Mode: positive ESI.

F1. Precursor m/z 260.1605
m/z 83.0605 (I 40) C4H7N2+
m/z 84.0445 (I 32) C4H6NO+
m/z 86.0965 (I 50) C5H12N+
m/z 129.0658 (I 11) C5H9N2O2+
m/z 132.1022 (I 39) C6H14NO2+
m/z 143.1178 (I 6)
m/z 196.1446 (I 12)
m/z 197.1286 (I 52) C10H17N2O2+
m/z 242.1501 (I 100) C11H20N3O3+
m/z 243.1339 (I 40) C11H19N2O4+
-> Level 3: related to the [M+H]+ ion of gamma-Glutamylleucine, CC(C)CC(N=C(O)CCC(N)C(=O)O)C(=O)O, with +HN -O (-0.9840 Da). (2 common, 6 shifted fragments) Ion C11H22N3O4+, neutral C11H21N3O4. The formula is firmer than the structure. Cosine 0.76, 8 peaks. RT = 0.6 min

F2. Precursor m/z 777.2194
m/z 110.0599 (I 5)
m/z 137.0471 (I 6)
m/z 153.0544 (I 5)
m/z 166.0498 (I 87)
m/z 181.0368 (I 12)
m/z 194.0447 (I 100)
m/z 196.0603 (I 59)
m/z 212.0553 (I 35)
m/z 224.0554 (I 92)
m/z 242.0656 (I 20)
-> No confident match or formula. RT = 2.0 min

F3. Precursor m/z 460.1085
m/z 85.0288 (I 4) C4H5O2+
m/z 97.0283 (I 4)
m/z 109.0284 (I 5) C6H5O2+
m/z 110.0599 (I 3)
m/z 127.0387 (I 10) C6H7O3+
m/z 145.0494 (I 6) C6H9O4+
m/z 150.0516 (I 2)
m/z 159.0278 (I 3)
m/z 166.0499 (I 21) C8H8NO3+
m/z 194.0446 (I 100) C9H8NO4+
-> Ion formula C18H22NO13+; adduct and structure open. RT = 2.4 min

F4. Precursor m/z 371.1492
m/z 107.0489 (I 13) C7H7O+
m/z 149.1754 (I 7)
m/z 161.0599 (I 10) C10H9O2+
m/z 167.0702 (I 100) C9H11O3+
m/z 175.0758 (I 12) C11H11O2+
m/z 187.0753 (I 26) C12H11O2+
m/z 281.1180 (I 12) C18H17O3+
m/z 309.1111 (I 9) C19H17O4+
m/z 321.1107 (I 8)
m/z 326.1123 (I 6)
-> Ion formula C21H23O6+; adduct and structure open. RT = 2.7 min

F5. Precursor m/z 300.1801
m/z 81.0701 (I 7) C6H9+
m/z 86.0601 (I 62) C4H8NO+
m/z 112.0757 (I 7) C6H10NO+
m/z 123.1168 (I 100) C9H15+
m/z 168.1387 (I 32) C10H18NO+
m/z 193.2199 (I 3)
-> Ion formula C15H26NO5+; adduct and structure open. RT = 3.6 min

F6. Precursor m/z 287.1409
m/z 95.0493 (I 3)
m/z 154.8102 (I 2)
m/z 175.0154 (I 100) C6H8O4P+
m/z 231.0777 (I 33) C10H16O4P+
-> C14H24O4P+; most likely C14H23O4P as [M+H]+. No structure assigned. RT = 3.9 min.
Possible structures for C14H23O4P [M+H]+ (probability): (2,4-ditert-butylphenyl) dihydrogen phosphate, CC(C)(C)c1ccc(OP(=O)(O)O)c(C(C)(C)C)c1, p=30%; (3,5-ditert-butylphenyl) dihydrogen phosphate, CC(C)(C)c1cc(OP(=O)(O)O)cc(C(C)(C)C)c1, p=20%; not listed, p=50%

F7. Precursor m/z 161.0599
m/z 79.0544 (I 4)
m/z 95.0493 (I 2)
m/z 103.0542 (I 15) C8H7+
m/z 105.0699 (I 100) C8H9+
m/z 115.0544 (I 20) C9H7+
m/z 118.0411 (I 5)
m/z 133.0648 (I 63) C9H9O+
m/z 143.0603 (I 8)
m/z 161.0600 (I 21) precursor
-> Ion formula C10H9O2+; adduct and structure open. RT = 4.3 min.
Possible structures for C10H8O2 [M+H]+ (probability): Viburtinal, Cc1cocc2c(C=O)ccc1-2, p=9%; 3-methyl-1-benzofuran-7-carbaldehyde, Cc1coc2c(C=O)cccc12, p=4%; not listed, p=87%

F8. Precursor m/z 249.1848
m/z 91.9259 (I 10)
m/z 97.0650 (I 6) C6H9O+
m/z 115.0755 (I 29) C6H11O2+
m/z 136.1051 (I 5)
m/z 136.1794 (I 5)
m/z 148.0205 (I 5)
m/z 193.1226 (I 47) C12H17O2+
m/z 241.8985 (I 6)
m/z 249.1844 (I 100) precursor
-> Ion formula C16H25O2+; adduct and structure open. RT = 5.2 min

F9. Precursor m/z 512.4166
m/z 85.1011 (I 9) C6H13+
m/z 89.0598 (I 100) C4H9O2+
m/z 91.9271 (I 7)
m/z 133.0861 (I 70) C6H13O3+
m/z 177.1127 (I 10) C8H17O4+
m/z 256.2638 (I 33) C16H34NO+
m/z 283.2624 (I 20)
m/z 327.2034 (I 8)
m/z 447.3495 (I 6)
m/z 495.3906 (I 8) C26H55O8+
-> Ion formula C26H58NO8+; adduct and structure open. Class: Organooxygen compounds. RT = 5.5 min

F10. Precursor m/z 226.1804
m/z 81.0701 (I 83) C6H9+
m/z 93.0699 (I 37) C7H9+
m/z 95.0856 (I 70) C7H11+
m/z 107.0855 (I 57) C8H11+
m/z 131.0857 (I 55) C10H11+
m/z 149.1332 (I 27) C11H17+
m/z 163.1483 (I 35) C12H19+
m/z 173.1325 (I 100) C13H17+
m/z 191.1434 (I 30) C13H19O+
m/z 226.1799 (I 45) precursor
-> Ion formula C13H24NO2+; adduct and structure open. RT = 5.8 min

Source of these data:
Sample origin: Zea mays, Bacillus subtilis
MS platform: Q-Exactive
Preparation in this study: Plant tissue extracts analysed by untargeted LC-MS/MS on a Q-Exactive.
Time: time point T1
Material: root
Project: Corn Time Laps II
Tags: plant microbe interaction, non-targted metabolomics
